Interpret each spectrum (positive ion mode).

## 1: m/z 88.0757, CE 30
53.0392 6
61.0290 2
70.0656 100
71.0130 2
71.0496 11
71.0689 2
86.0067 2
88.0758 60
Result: Ion C4H10NO+, likely [M+H]+ of C4H9NO; structure open. (p = 0.95). Retention time: 9.6 min.
Possible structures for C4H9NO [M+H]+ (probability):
- 3-iminobutan-2-ol, CC(=N)C(C)O (0.13)
- 4-iminobutan-2-ol, CC(O)CC=N (0.08)
- 4-iminobutan-1-ol, N=CCCCO (0.05)
- none of these (0.74)
Peak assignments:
- m/z 53.0392 C4H5+ (loss of H2O + NH3)
- m/z 70.0656 C4H8N+ (loss of H2O)
- m/z 71.0496 C4H7O+ (loss of NH3)
- m/z 88.0758 C4H10NO+ (precursor)

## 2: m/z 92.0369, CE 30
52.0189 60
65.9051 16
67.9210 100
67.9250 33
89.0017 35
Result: Unassigned. Retention time: 9.6 min.

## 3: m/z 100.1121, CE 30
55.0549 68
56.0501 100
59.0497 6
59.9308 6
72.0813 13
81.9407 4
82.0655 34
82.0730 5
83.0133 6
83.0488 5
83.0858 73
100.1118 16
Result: The ion is C6H14N+. Likely class: Organonitrogen compounds. May be an in-source fragment. (p = 1.00). Retention time: 9.7 min.
Peak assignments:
- m/z 55.0549 C4H7+ (loss of C2H7N)
- m/z 56.0501 C3H6N+ (loss of C3H8)
- m/z 72.0813 C4H10N+ (loss of C2H4)
- m/z 83.0858 C6H11+ (loss of NH3)
- m/z 100.1118 C6H14N+ (precursor)

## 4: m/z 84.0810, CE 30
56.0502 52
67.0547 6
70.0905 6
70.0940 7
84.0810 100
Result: The ion is C5H10N+. (p = 1.00). Retention time: 9.8 min.
Possible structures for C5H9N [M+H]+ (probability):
- Pentanenitrile, CCCCC#N (0.33)
- 2-ethylidenecyclopropan-1-amine, CC=C1CC1N (0.10)
- 1,2,3,6-Tetrahydropyridine, C1=CCNCC1 (0.04)
- 2-Methylbutyronitrile, CCC(C)C#N (0.03)
- none of these (0.50)
Peak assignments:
- m/z 56.0502 C3H6N+ (loss of C2H4)
- m/z 67.0547 C5H7+ (loss of NH3)
- m/z 84.0810 C5H10N+ (precursor)

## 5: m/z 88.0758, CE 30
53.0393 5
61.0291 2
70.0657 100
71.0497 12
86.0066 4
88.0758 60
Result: Ion C4H10NO+, likely [M+H]+ of C4H9NO; structure open. (p = 0.95). Retention time: 9.9 min.
Possible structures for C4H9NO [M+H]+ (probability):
- 3-iminobutan-2-ol, CC(=N)C(C)O (0.13)
- 4-iminobutan-2-ol, CC(O)CC=N (0.08)
- 4-iminobutan-1-ol, N=CCCCO (0.05)
- none of these (0.74)
Peak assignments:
- m/z 53.0393 C4H5+ (loss of H2O + NH3)
- m/z 70.0657 C4H8N+ (loss of H2O)
- m/z 71.0497 C4H7O+ (loss of NH3)
- m/z 88.0758 C4H10NO+ (precursor)

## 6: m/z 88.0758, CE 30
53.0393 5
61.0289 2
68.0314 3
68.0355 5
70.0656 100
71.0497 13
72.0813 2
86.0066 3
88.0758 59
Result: Ion C4H10NO+, likely [M+H]+ of C4H9NO; structure open. (p = 0.95). Retention time: 10.1 min.
Possible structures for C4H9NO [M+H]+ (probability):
- 3-iminobutan-2-ol, CC(=N)C(C)O (0.13)
- 4-iminobutan-2-ol, CC(O)CC=N (0.08)
- 4-iminobutan-1-ol, N=CCCCO (0.05)
- none of these (0.74)
Peak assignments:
- m/z 53.0393 C4H5+ (loss of H2O + NH3)
- m/z 70.0656 C4H8N+ (loss of H2O)
- m/z 71.0497 C4H7O+ (loss of NH3)
- m/z 88.0758 C4H10NO+ (precursor)

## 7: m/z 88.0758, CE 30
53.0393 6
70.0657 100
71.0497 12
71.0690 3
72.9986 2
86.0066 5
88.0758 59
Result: The ion is C4H10NO+. May be an in-source fragment. (p = 1.00). Retention time: 10.4 min.
Peak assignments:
- m/z 53.0393 C4H5+ (loss of H2O + NH3)
- m/z 70.0657 C4H8N+ (loss of H2O)
- m/z 71.0497 C4H7O+ (loss of NH3)
- m/z 88.0758 C4H10NO+ (precursor)

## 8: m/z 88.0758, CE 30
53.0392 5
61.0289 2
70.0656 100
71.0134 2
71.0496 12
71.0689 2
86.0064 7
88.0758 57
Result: Ion C4H10NO+, likely [M+H]+ of C4H9NO; structure open. (p = 0.94). Retention time: 10.7 min.
Possible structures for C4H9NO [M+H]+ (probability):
- 3-iminobutan-2-ol, CC(=N)C(C)O (0.13)
- 4-iminobutan-2-ol, CC(O)CC=N (0.08)
- 4-iminobutan-1-ol, N=CCCCO (0.05)
- none of these (0.74)
Peak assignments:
- m/z 53.0392 C4H5+ (loss of H2O + NH3)
- m/z 70.0656 C4H8N+ (loss of H2O)
- m/z 71.0496 C4H7O+ (loss of NH3)
- m/z 88.0758 C4H10NO+ (precursor)

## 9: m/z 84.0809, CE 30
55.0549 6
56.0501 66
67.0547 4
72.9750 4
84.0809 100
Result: The ion is C5H10N+. (p = 1.00). Retention time: 10.8 min.
Possible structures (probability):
- Prolinol, OCC1CCCN1 as [M+H-H2O]+ (0.21)
- piperidin-3-ol, OC1CCCNC1 as [M+H-H2O]+ (0.10)
- Tetrahydropyridine, C1=CNCCC1 as [M+H]+ (0.05)
- none of these (0.64)
Peak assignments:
- m/z 55.0549 C4H7+ (loss of CH3N)
- m/z 56.0501 C3H6N+ (loss of C2H4)
- m/z 67.0547 C5H7+ (loss of NH3)
- m/z 84.0809 C5H10N+ (precursor)

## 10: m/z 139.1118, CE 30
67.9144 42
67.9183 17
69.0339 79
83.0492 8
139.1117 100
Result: The ion is C9H15O+. (p = 0.95). Retention time: 10.9 min.
Possible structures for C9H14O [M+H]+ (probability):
- Isophorone, CC1=CC(=O)CC(C)(C)C1 (0.26)
- 2-pentylfuran, CCCCCc1ccco1 (0.08)
- nona-1,3-dien-1-one, CCCCCC=CC=C=O (0.04)
- none of these (0.62)
Peak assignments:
- m/z 69.0339 C4H5O+ (loss of C5H10)
- m/z 83.0492 C5H7O+ (loss of C4H8)
- m/z 139.1117 C9H15O+ (precursor)

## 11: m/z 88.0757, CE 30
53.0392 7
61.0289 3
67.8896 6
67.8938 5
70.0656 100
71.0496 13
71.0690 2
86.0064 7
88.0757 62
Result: Ion C4H10NO+, likely [M+H]+ of C4H9NO; structure open. (p = 0.94). Retention time: 10.9 min.
Possible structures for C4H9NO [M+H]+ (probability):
- 3-iminobutan-2-ol, CC(=N)C(C)O (0.13)
- 4-iminobutan-2-ol, CC(O)CC=N (0.08)
- 4-iminobutan-1-ol, N=CCCCO (0.05)
- none of these (0.74)
Peak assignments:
- m/z 53.0392 C4H5+ (loss of H2O + NH3)
- m/z 70.0656 C4H8N+ (loss of H2O)
- m/z 71.0496 C4H7O+ (loss of NH3)
- m/z 88.0757 C4H10NO+ (precursor)

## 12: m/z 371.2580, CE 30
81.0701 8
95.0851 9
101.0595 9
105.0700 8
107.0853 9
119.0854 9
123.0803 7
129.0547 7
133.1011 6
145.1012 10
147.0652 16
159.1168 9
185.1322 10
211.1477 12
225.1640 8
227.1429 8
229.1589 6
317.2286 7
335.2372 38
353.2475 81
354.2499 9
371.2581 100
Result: The ion is C24H35O3+. Likely class: Steroids and steroid derivatives. May be an in-source fragment. (p = 1.00). Retention time: 11.1 min.
Peak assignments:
- m/z 81.0701 C6H9+
- m/z 95.0851 C7H11+
- m/z 101.0595 C5H9O2+
- m/z 105.0700 C8H9+
- m/z 107.0853 C8H11+
- m/z 119.0854 C9H11+
- m/z 123.0803 C8H11O+
- m/z 129.0547 C6H9O3+
- m/z 145.1012 C11H13+
- m/z 159.1168 C12H15+
- m/z 185.1322 C14H17+
- m/z 211.1477 C16H19+
- m/z 225.1640 C17H21+
- m/z 227.1429 C16H19O+
- m/z 229.1589 C16H21O+
- m/z 335.2372 C24H31O+ (loss of 2 H2O)
- m/z 353.2475 C24H33O2+ (loss of H2O)
- m/z 371.2581 C24H35O3+ (precursor)

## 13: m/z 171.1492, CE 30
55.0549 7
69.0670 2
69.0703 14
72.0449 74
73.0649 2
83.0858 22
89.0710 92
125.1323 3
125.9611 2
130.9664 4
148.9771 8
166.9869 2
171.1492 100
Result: Ion C9H19N2O+, likely [M+H]+ of C9H18N2O; structure open. (p = 0.89). Retention time: 11.2 min.
Possible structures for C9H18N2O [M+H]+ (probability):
- 3-Cyclohexyl-1,1-dimethylurea, CN(C)C(=O)NC1CCCCC1 (0.28)
- none of these (0.72)
Peak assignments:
- m/z 55.0549 C4H7+
- m/z 69.0703 C5H9+
- m/z 72.0449 C3H6NO+ (loss of C6H13N)
- m/z 83.0858 C6H11+ (loss of C3H8N2O)
- m/z 89.0710 C3H9N2O+ (loss of C6H10)
- m/z 171.1492 C9H19N2O+ (precursor)

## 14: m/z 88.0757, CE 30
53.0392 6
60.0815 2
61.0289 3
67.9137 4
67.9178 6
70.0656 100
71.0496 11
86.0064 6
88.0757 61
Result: Ion C4H10NO+, likely [M+H]+ of C4H9NO; structure open. (p = 0.94). Retention time: 11.2 min.
Possible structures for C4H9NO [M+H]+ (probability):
- 3-iminobutan-2-ol, CC(=N)C(C)O (0.13)
- 4-iminobutan-2-ol, CC(O)CC=N (0.08)
- 4-iminobutan-1-ol, N=CCCCO (0.05)
- none of these (0.74)
Peak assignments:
- m/z 53.0392 C4H5+ (loss of H2O + NH3)
- m/z 70.0656 C4H8N+ (loss of H2O)
- m/z 71.0496 C4H7O+ (loss of NH3)
- m/z 88.0757 C4H10NO+ (precursor)

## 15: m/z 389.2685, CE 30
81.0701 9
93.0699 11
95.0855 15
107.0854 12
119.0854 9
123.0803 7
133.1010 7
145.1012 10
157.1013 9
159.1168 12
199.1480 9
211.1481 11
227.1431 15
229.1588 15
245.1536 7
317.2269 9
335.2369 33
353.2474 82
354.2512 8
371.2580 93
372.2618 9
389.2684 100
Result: The ion is C24H37O4+. Likely class: Steroids and steroid derivatives. (p = 1.00). Retention time: 11.3 min.
Peak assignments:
- m/z 81.0701 C6H9+
- m/z 93.0699 C7H9+
- m/z 95.0855 C7H11+
- m/z 107.0854 C8H11+
- m/z 119.0854 C9H11+
- m/z 123.0803 C8H11O+
- m/z 145.1012 C11H13+
- m/z 157.1013 C12H13+
- m/z 159.1168 C12H15+
- m/z 199.1480 C15H19+
- m/z 211.1481 C16H19+
- m/z 227.1431 C16H19O+
- m/z 229.1588 C16H21O+
- m/z 245.1536 C16H21O2+
- m/z 317.2269 C24H29+ (loss of H8O4)
- m/z 335.2369 C24H31O+ (loss of 3 H2O)
- m/z 353.2474 C24H33O2+ (loss of 2 H2O)
- m/z 371.2580 C24H35O3+ (loss of H2O)
- m/z 389.2684 C24H37O4+ (precursor)

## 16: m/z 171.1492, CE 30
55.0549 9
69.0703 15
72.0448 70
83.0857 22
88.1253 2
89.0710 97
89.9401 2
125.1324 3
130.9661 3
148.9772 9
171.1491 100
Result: Ion C9H19N2O+, likely [M+H]+ of C9H18N2O; structure open. (p = 0.89). Retention time: 11.4 min.
Possible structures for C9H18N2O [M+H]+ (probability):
- 3-Cyclohexyl-1,1-dimethylurea, CN(C)C(=O)NC1CCCCC1 (0.28)
- none of these (0.72)
Peak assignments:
- m/z 55.0549 C4H7+
- m/z 69.0703 C5H9+
- m/z 72.0448 C3H6NO+ (loss of C6H13N)
- m/z 83.0857 C6H11+ (loss of C3H8N2O)
- m/z 89.0710 C3H9N2O+ (loss of C6H10)
- m/z 171.1491 C9H19N2O+ (precursor)

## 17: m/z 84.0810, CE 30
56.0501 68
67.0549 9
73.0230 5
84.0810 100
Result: The ion is C5H10N+. (p = 0.95). Retention time: 11.6 min.
Possible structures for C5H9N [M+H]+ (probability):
- 1,2,3,6-Tetrahydropyridine, C1=CCNCC1 (0.26)
- 2-ethylidenecyclopropan-1-amine, CC=C1CC1N (0.05)
- 2-Methylbutyronitrile, CCC(C)C#N (0.04)
- none of these (0.65)
Peak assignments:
- m/z 56.0501 C3H6N+ (loss of C2H4)
- m/z 67.0549 C5H7+ (loss of NH3)
- m/z 84.0810 C5H10N+ (precursor)

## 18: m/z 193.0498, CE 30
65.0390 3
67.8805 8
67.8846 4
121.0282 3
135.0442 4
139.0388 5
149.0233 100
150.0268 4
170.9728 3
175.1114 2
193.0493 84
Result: The ion is C10H9O4+. (p = 1.00). Retention time: 11.6 min.
Possible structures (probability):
- 3,6-dioxabicyclo[6.2.2]dodeca-1(10),8,11-triene-2,7-dione, O=C1OCCOC(=O)c2ccc1cc2 as [M+H]+ (0.13)
- 4-[(2-hydroxyethoxy)carbonyl]benzoic acid, O=C(O)c1ccc(C(=O)OCCO)cc1 as [M+H-H2O]+ (0.07)
- 3,6-dioxabicyclo[6.3.1]dodeca-1(12),8,10-triene-2,7-dione, O=C1OCCOC(=O)c2cccc1c2 as [M+H]+ (0.05)
- none of these (0.75)
Peak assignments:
- m/z 135.0442 C8H7O2+ (loss of C2H2O2)
- m/z 139.0388 C7H7O3+ (loss of C3H2O)
- m/z 149.0233 C8H5O3+ (loss of C2H4O)
- m/z 193.0493 C10H9O4+ (precursor)

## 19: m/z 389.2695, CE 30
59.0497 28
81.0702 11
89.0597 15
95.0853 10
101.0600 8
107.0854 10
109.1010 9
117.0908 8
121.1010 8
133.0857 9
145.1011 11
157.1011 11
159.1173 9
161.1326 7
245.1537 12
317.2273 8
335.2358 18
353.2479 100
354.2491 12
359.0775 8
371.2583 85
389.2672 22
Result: The ion is C24H37O4+. Likely class: Steroids and steroid derivatives. (p = 0.97). Retention time: 11.7 min.
Possible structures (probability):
- CC(CCC(=O)O)C1CCC2C3=C(CC(O)C21C)C1(C)CCC(O)CC1CC3O as [M+H-H2O]+ (0.09)
- 3alpha-Hydroxy-15-oxo-5beta-chol-8-en-24-oic Acid, CC(CCC(=O)O)C1CC(=O)C2C3=C(CCC21C)C1(C)CCC(O)CC1CC3 as [M+H]+ (0.03)
- none of these (0.88)
Peak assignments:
- m/z 59.0497 C3H7O+
- m/z 81.0702 C6H9+
- m/z 95.0853 C7H11+
- m/z 101.0600 C5H9O2+
- m/z 107.0854 C8H11+
- m/z 109.1010 C8H13+
- m/z 117.0908 C6H13O2+
- m/z 121.1010 C9H13+
- m/z 145.1011 C11H13+
- m/z 157.1011 C12H13+
- m/z 159.1173 C12H15+
- m/z 161.1326 C12H17+
- m/z 245.1537 C16H21O2+
- m/z 317.2273 C24H29+ (loss of H8O4)
- m/z 335.2358 C24H31O+ (loss of 3 H2O)
- m/z 353.2479 C24H33O2+ (loss of 2 H2O)
- m/z 371.2583 C24H35O3+ (loss of H2O)
- m/z 389.2672 C24H37O4+ (precursor)

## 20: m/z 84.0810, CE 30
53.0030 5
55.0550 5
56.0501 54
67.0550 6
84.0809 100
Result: The ion is C5H10N+. (p = 1.00). Retention time: 11.9 min.
Possible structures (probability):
- Prolinol, OCC1CCCN1 as [M+H-H2O]+ (0.21)
- piperidin-3-ol, OC1CCCNC1 as [M+H-H2O]+ (0.10)
- Tetrahydropyridine, C1=CNCCC1 as [M+H]+ (0.05)
- none of these (0.64)
Peak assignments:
- m/z 55.0550 C4H7+ (loss of CH3N)
- m/z 56.0501 C3H6N+ (loss of C2H4)
- m/z 67.0550 C5H7+ (loss of NH3)
- m/z 84.0809 C5H10N+ (precursor)

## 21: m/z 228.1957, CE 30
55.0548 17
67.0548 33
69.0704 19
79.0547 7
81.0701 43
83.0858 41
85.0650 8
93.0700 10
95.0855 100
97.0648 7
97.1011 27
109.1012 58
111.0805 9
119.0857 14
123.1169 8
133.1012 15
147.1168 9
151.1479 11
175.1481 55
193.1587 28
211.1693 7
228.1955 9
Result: The ion is C13H26NO2+. Likely class: Fatty Acyls. (p = 1.00). Retention time: 12.1 min.
Peak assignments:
- m/z 55.0548 C4H7+
- m/z 67.0548 C5H7+
- m/z 69.0704 C5H9+
- m/z 79.0547 C6H7+
- m/z 81.0701 C6H9+
- m/z 83.0858 C6H11+
- m/z 85.0650 C5H9O+
- m/z 93.0700 C7H9+
- m/z 95.0855 C7H11+
- m/z 97.0648 C6H9O+
- m/z 97.1011 C7H13+
- m/z 109.1012 C8H13+
- m/z 111.0805 C7H11O+
- m/z 119.0857 C9H11+
- m/z 123.1169 C9H15+
- m/z 147.1168 C11H15+ (loss of C2H11NO2)
- m/z 151.1479 C11H19+ (loss of C2H7NO2)
- m/z 175.1481 C13H19+ (loss of 2 H2O + NH3)
- m/z 193.1587 C13H21O+ (loss of H2O + NH3)
- m/z 211.1693 C13H23O2+ (loss of NH3)
- m/z 228.1955 C13H26NO2+ (precursor)

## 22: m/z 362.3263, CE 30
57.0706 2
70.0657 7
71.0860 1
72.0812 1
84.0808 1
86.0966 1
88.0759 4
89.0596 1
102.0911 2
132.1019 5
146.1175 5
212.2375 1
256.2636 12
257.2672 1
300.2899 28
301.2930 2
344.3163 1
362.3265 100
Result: The ion is C20H44NO4+. Likely class: Organonitrogen compounds. (p = 1.00). Retention time: 12.2 min.
Peak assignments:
- m/z 57.0706 C4H9+
- m/z 70.0657 C4H8N+
- m/z 88.0759 C4H10NO+
- m/z 102.0911 C5H12NO+
- m/z 132.1019 C6H14NO2+
- m/z 146.1175 C7H16NO2+
- m/z 212.2375 C14H30N+
- m/z 256.2636 C16H34NO+
- m/z 300.2899 C18H38NO2+ (loss of C2H6O2)
- m/z 362.3265 C20H44NO4+ (precursor)

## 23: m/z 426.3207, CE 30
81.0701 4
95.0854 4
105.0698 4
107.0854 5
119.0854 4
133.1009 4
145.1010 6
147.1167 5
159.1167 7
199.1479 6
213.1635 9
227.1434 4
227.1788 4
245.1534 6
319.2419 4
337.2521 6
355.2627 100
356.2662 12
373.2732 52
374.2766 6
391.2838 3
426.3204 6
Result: Level 2: cholic acid | C24H40O5 | [M+NH4]+ | CC(CCC(=O)O)C1CCC2C3C(O)CC4CC(O)CCC4(C)C3CC(O)C12C. (Lipids and lipid-like molecules > Steroids and steroid derivatives). Retention time: 12.2 min.
Peak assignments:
- m/z 81.0701 C6H9+
- m/z 95.0854 C7H11+
- m/z 105.0698 C8H9+
- m/z 107.0854 C8H11+
- m/z 119.0854 C9H11+
- m/z 145.1010 C11H13+
- m/z 147.1167 C11H15+
- m/z 159.1167 C12H15+
- m/z 199.1479 C15H19+
- m/z 213.1635 C16H21+
- m/z 227.1434 C16H19O+
- m/z 227.1788 C17H23+
- m/z 337.2521 C24H33O+ (loss of H11NO4)
- m/z 355.2627 C24H35O2+ (loss of H9NO3)
- m/z 373.2732 C24H37O3+ (loss of 2 H2O + NH3)
- m/z 391.2838 C24H39O4+ (loss of H2O + NH3)
- m/z 426.3204 C24H44NO5+ (precursor)

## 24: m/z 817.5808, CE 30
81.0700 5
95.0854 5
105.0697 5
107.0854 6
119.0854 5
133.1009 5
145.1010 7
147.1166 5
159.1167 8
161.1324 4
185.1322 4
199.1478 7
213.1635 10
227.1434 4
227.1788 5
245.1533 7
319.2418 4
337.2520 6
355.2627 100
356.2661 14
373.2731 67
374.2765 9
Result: The ion is C48H81O10+. Likely class: Steroids and steroid derivatives. (p = 1.00). Retention time: 12.2 min.
Possible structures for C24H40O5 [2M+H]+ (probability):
- Muricholic acid, CC(CCC(=O)O)C1CCC2C3C(O)C(O)C4CC(O)CCC4(C)C3CCC12C (0.30)
- none of these (0.70)
Peak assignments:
- m/z 81.0700 C6H9+
- m/z 95.0854 C7H11+
- m/z 105.0697 C8H9+
- m/z 107.0854 C8H11+
- m/z 119.0854 C9H11+
- m/z 145.1010 C11H13+
- m/z 147.1166 C11H15+
- m/z 159.1167 C12H15+
- m/z 161.1324 C12H17+
- m/z 185.1322 C14H17+
- m/z 199.1478 C15H19+
- m/z 213.1635 C16H21+
- m/z 227.1434 C16H19O+
- m/z 227.1788 C17H23+
- m/z 245.1533 C16H21O2+
- m/z 319.2418 C24H31+
- m/z 337.2520 C24H33O+
- m/z 355.2627 C24H35O2+
- m/z 373.2731 C24H37O3+

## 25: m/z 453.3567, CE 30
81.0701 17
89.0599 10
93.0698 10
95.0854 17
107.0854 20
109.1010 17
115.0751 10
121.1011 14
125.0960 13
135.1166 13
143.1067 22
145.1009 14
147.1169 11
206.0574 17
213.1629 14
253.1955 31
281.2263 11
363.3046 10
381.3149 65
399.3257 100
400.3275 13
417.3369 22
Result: [M+H]+ of C27H48O5; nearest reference OCC(C)C(O)CCC(C)C1CCC2C3C(O)CC4CC(O)CCC4(C)C3CC(O)C12C, or a close isomer. The isomer 5beta-Bufol (CC(CCCC(C)(O)CO)C1CCC2C3C(O)CC4CC(O)CCC4(C)C3CC(O)C12C) fits about as well. Compound class: Lipids and lipid-like molecules > Steroids and steroid derivatives. Retention time: 12.2 min.
Peak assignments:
- m/z 107.0854 C8H11+
- m/z 109.1010 C8H13+
- m/z 121.1011 C9H13+
- m/z 135.1166 C10H15+
- m/z 143.1067 C8H15O2+
- m/z 145.1009 C11H13+
- m/z 147.1169 C11H15+
- m/z 213.1629 C16H21+
- m/z 363.3046 C27H39+ (loss of H10O5)
- m/z 381.3149 C27H41O+ (loss of H8O4)
- m/z 399.3257 C27H43O2+ (loss of 3 H2O)
- m/z 417.3369 C27H45O3+ (loss of 2 H2O)

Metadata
Mass spectrometer: Thermo Scientific Q Exactive Plus
